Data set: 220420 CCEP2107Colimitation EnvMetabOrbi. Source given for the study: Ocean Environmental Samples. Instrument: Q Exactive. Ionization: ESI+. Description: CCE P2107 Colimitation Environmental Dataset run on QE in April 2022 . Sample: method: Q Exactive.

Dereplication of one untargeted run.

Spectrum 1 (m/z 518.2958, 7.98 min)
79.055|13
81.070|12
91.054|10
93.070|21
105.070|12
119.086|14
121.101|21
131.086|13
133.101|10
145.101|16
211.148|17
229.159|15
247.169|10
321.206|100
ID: Ion C25H44NO10+, likely [M+NH4]+ of C25H40O10; structure open. Confidence 0.97.
Annotated peaks: 321.206 C19H29O4+ | 247.169 C16H23O2+ | 229.159 C16H21O+ | 211.148 C16H19+ | 145.101 C11H13+ | 133.101 C10H13+ | 131.086 C10H11+ | 121.101 C9H13+ | 119.086 C9H11+ | 105.070 C8H9+ | 93.070 C7H9+ | 91.054 C7H7+ | 81.070 C6H9+ | 79.055 C6H7+

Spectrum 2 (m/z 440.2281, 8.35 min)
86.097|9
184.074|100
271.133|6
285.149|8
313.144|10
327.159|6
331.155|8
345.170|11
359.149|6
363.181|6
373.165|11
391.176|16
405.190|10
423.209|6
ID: Unknown.

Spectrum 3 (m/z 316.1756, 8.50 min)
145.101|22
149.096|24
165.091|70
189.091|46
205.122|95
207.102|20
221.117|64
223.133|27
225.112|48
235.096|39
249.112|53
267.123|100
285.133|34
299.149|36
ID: Ion C15H26NO6+, likely [M+NH4]+ of C15H22O6; structure open. Confidence 0.99.
Annotated peaks: 299.149 C15H23O6+ | 285.133 C14H21O6+ | 267.123 C14H19O5+ | 249.112 C14H17O4+ | 235.096 C13H15O4+ | 225.112 C12H17O4+ | 223.133 C13H19O3+ | 221.117 C13H17O3+ | 207.102 C12H15O3+ | 205.122 C13H17O2+ | 189.091 C12H13O2+ | 165.091 C10H13O2+ | 149.096 C10H13O+ | 145.101 C11H13+

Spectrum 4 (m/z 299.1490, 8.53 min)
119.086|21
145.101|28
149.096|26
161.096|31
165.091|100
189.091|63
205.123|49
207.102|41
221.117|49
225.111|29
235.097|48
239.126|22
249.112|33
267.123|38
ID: Ion C15H23O6+, likely [M+H]+ of C15H22O6; structure open. Confidence 0.96.
Annotated peaks: 267.123 C14H19O5+ | 249.112 C14H17O4+ | 235.097 C13H15O4+ | 221.117 C13H17O3+ | 207.102 C12H15O3+ | 205.123 C13H17O2+ | 189.091 C12H13O2+ | 165.091 C10H13O2+ | 161.096 C11H13O+ | 149.096 C10H13O+ | 145.101 C11H13+ | 119.086 C9H11+

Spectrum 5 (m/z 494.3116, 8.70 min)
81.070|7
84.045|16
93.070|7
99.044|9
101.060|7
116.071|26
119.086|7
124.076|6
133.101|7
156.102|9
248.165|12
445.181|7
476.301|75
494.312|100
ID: Composition C27H44NO7+; not identified further. Confidence 1.00.
Annotated peaks: 494.312 C27H44NO7+ precursor | 476.301 C27H42NO6+ | 248.165 C15H22NO2+ | 156.102 C8H14NO2+ | 133.101 C10H13+ | 124.076 C7H10NO+ | 119.086 C9H11+ | 116.071 C5H10NO2+ | 101.060 C5H9O2+ | 99.044 C5H7O2+ | 93.070 C7H9+ | 84.045 C4H6NO+ | 81.070 C6H9+

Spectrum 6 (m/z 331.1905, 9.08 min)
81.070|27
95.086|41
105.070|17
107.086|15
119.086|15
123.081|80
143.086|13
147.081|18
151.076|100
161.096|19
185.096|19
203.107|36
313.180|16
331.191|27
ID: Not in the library, but it fragments like adrenosterone (CC12CC(=O)C3C(CCC4=CC(=O)CCC43C)C1CCC2=O) offset by +30.0106 = +CH2O. Formula C20H26O4, [M+H]+. Treat the relationship as a lead only.
Annotated peaks: 331.191 C20H27O4+ precursor | 313.180 C20H25O3+ | 185.096 C13H13O+ | 161.096 C11H13O+ | 151.076 C9H11O2+ | 147.081 C10H11O+ | 143.086 C11H11+ | 123.081 C8H11O+ | 119.086 C9H11+ | 107.086 C8H11+ | 105.070 C8H9+ | 95.086 C7H11+ | 81.070 C6H9+

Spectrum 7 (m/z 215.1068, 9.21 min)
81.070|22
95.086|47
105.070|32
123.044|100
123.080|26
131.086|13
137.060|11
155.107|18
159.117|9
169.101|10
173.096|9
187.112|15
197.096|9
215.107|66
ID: Composition C14H15O2+; not identified further. Confidence 1.00.
Annotated peaks: 215.107 C14H15O2+ precursor | 197.096 C14H13O+ | 187.112 C13H15O+ | 173.096 C12H13O+ | 169.101 C13H13+ | 159.117 C12H15+ | 137.060 C8H9O2+ | 131.086 C10H11+ | 123.080 C8H11O+ | 123.044 C7H7O2+ | 105.070 C8H9+ | 95.086 C7H11+ | 81.070 C6H9+

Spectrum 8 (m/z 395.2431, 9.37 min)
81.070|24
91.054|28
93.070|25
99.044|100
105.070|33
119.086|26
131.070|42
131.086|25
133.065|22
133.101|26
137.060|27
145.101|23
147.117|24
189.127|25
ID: Ion C22H35O6+, likely [M+H]+ of C22H34O6; structure open. Confidence 0.90.
Annotated peaks: 189.127 C13H17O+ | 147.117 C11H15+ | 145.101 C11H13+ | 137.060 C8H9O2+ | 133.101 C10H13+ | 133.065 C9H9O+ | 131.086 C10H11+ | 131.070 C6H11O3+ | 119.086 C9H11+ | 105.070 C8H9+ | 99.044 C5H7O2+ | 93.070 C7H9+ | 91.054 C7H7+ | 81.070 C6H9+

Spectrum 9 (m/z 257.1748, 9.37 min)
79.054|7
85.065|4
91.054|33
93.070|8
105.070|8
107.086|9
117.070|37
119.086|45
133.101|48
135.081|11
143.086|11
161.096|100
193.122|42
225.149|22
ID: Ion C14H25O4+, likely [M+H]+ of C14H24O4; structure open. Confidence 0.95.
Chance of each structure for C14H24O4 [M+H]+: COC(=O)CCCC=CCC=CCC(OC)OC (in silico) (0.07) | 4,4,9,9-tetramethoxycyclodeca-1,6-diene, COC1(OC)CC=CCC(OC)(OC)CC=CC1 (0.05) | not listed (0.88)
Annotated peaks: 225.149 C13H21O3+ | 193.122 C12H17O2+ | 161.096 C11H13O+ | 143.086 C11H11+ | 135.081 C9H11O+ | 133.101 C10H13+ | 119.086 C9H11+ | 117.070 C9H9+ | 107.086 C8H11+ | 105.070 C8H9+ | 93.070 C7H9+ | 91.054 C7H7+ | 79.054 C6H7+

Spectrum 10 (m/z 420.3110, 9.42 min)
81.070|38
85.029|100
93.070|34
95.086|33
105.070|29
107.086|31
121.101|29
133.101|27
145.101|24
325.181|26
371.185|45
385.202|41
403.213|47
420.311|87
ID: Composition C25H42NO4+; not identified further. Confidence 1.00.
Annotated peaks: 420.311 C25H42NO4+ precursor | 145.101 C11H13+ | 133.101 C10H13+ | 121.101 C9H13+ | 107.086 C8H11+ | 105.070 C8H9+ | 95.086 C7H11+ | 93.070 C7H9+ | 85.029 C4H5O2+ | 81.070 C6H9+

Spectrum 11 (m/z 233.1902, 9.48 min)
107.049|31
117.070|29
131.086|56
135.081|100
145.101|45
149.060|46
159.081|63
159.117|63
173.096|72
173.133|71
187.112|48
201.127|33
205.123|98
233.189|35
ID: Composition C16H25O+; not identified further. Confidence 0.95.
Annotated peaks: 233.189 C16H25O+ precursor | 173.133 C13H17+ | 159.117 C12H15+ | 145.101 C11H13+ | 135.081 C9H11O+ | 131.086 C10H11+ | 117.070 C9H9+ | 107.049 C7H7O+

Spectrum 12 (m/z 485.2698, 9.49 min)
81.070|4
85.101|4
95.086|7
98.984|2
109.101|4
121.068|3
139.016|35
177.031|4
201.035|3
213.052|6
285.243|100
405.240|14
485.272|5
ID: Unassigned.

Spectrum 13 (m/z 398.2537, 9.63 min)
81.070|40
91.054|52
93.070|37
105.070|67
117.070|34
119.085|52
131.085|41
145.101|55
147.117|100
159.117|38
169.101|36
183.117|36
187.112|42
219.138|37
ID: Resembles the [M+NH4]+ spectrum of a known compound (CC1CCC2(C)C(CC(O)C(O)C23CO3)C1(C)CCC1=CC(=O)OC1O, m/z 384.2381); the precursor differs by +CH2. So [M+NH4]+ of C21H32O6. Treat the relationship as a lead only.
Annotated peaks: 187.112 C13H15O+ | 183.117 C14H15+ | 169.101 C13H13+ | 159.117 C12H15+ | 147.117 C11H15+ | 145.101 C11H13+ | 131.085 C10H11+ | 119.085 C9H11+ | 117.070 C9H9+ | 105.070 C8H9+ | 93.070 C7H9+ | 91.054 C7H7+ | 81.070 C6H9+

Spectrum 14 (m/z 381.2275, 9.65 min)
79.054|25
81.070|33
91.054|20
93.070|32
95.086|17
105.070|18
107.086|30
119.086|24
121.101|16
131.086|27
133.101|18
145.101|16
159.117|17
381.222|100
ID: No annotation.

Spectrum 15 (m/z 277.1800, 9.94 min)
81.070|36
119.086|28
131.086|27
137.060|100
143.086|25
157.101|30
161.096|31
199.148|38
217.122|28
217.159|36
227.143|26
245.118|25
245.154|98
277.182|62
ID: Unassigned.

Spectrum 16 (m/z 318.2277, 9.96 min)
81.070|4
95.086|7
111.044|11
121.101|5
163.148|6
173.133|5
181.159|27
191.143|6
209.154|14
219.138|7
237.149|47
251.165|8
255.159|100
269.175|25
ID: Composition C16H32NO5+; not identified further. Confidence 0.99.
Annotated peaks: 269.175 C15H25O4+ | 255.159 C14H23O4+ | 251.165 C15H23O3+ | 237.149 C14H21O3+ | 219.138 C14H19O2+ | 209.154 C13H21O2+ | 191.143 C13H19O+ | 181.159 C12H21O+ | 173.133 C13H17+ | 163.148 C12H19+ | 121.101 C9H13+ | 111.044 C6H7O2+ | 95.086 C7H11+ | 81.070 C6H9+

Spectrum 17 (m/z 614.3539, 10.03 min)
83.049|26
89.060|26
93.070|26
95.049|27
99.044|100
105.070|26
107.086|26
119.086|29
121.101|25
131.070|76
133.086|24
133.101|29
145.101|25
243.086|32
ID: Ion C31H52NO11+, likely [M+NH4]+ of C31H48O11; structure open. Confidence 0.91.
Annotated peaks: 243.086 C11H15O6+ | 145.101 C11H13+ | 133.101 C10H13+ | 133.086 C6H13O3+ | 131.070 C6H11O3+ | 121.101 C9H13+ | 119.086 C9H11+ | 107.086 C8H11+ | 105.070 C8H9+ | 99.044 C5H7O2+ | 95.049 C6H7O+ | 93.070 C7H9+ | 89.060 C4H9O2+ | 83.049 C5H7O+

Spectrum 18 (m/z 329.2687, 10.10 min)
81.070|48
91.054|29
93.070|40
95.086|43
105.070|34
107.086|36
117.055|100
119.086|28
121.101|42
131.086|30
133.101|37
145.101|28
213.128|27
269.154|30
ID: Ion C19H37O4+, likely [M+H]+ of C19H36O4; structure open. Confidence 0.94.
Annotated peaks: 145.101 C11H13+ | 133.101 C10H13+ | 131.086 C10H11+ | 121.101 C9H13+ | 119.086 C9H11+ | 117.055 C5H9O3+ | 107.086 C8H11+ | 105.070 C8H9+ | 95.086 C7H11+ | 93.070 C7H9+ | 91.054 C7H7+ | 81.070 C6H9+

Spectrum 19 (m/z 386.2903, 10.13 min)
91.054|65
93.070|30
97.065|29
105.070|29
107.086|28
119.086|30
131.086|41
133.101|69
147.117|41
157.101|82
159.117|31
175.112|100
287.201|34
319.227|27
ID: Composition C21H40NO5+; not identified further. Confidence 0.98.
Annotated peaks: 319.227 C20H31O3+ | 287.201 C19H27O2+ | 175.112 C12H15O+ | 159.117 C12H15+ | 157.101 C12H13+ | 147.117 C11H15+ | 133.101 C10H13+ | 131.086 C10H11+ | 119.086 C9H11+ | 107.086 C8H11+ | 105.070 C8H9+ | 97.065 C6H9O+ | 93.070 C7H9+ | 91.054 C7H7+

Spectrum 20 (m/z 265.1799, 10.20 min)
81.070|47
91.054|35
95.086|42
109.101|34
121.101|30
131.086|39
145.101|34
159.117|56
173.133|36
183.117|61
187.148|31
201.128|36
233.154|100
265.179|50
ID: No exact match. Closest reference: 8-[3-oxo-2-[(E)-pent-2-enyl]cyclopenten-1-yl]octanoic acid, CCC=CCC1=C(CCCCCCCC(=O)O)CCC1=O ([M+H]+ 293.2111), shifted by -28.0313 (-C2H4). Formula C16H24O3, [M+H]+. The formula is firmer than the structure.
Annotated peaks: 265.179 C16H25O3+ precursor | 233.154 C15H21O2+ | 201.128 C14H17O+ | 183.117 C14H15+ | 173.133 C13H17+ | 159.117 C12H15+ | 145.101 C11H13+ | 131.086 C10H11+ | 121.101 C9H13+ | 109.101 C8H13+ | 95.086 C7H11+ | 91.054 C7H7+ | 81.070 C6H9+
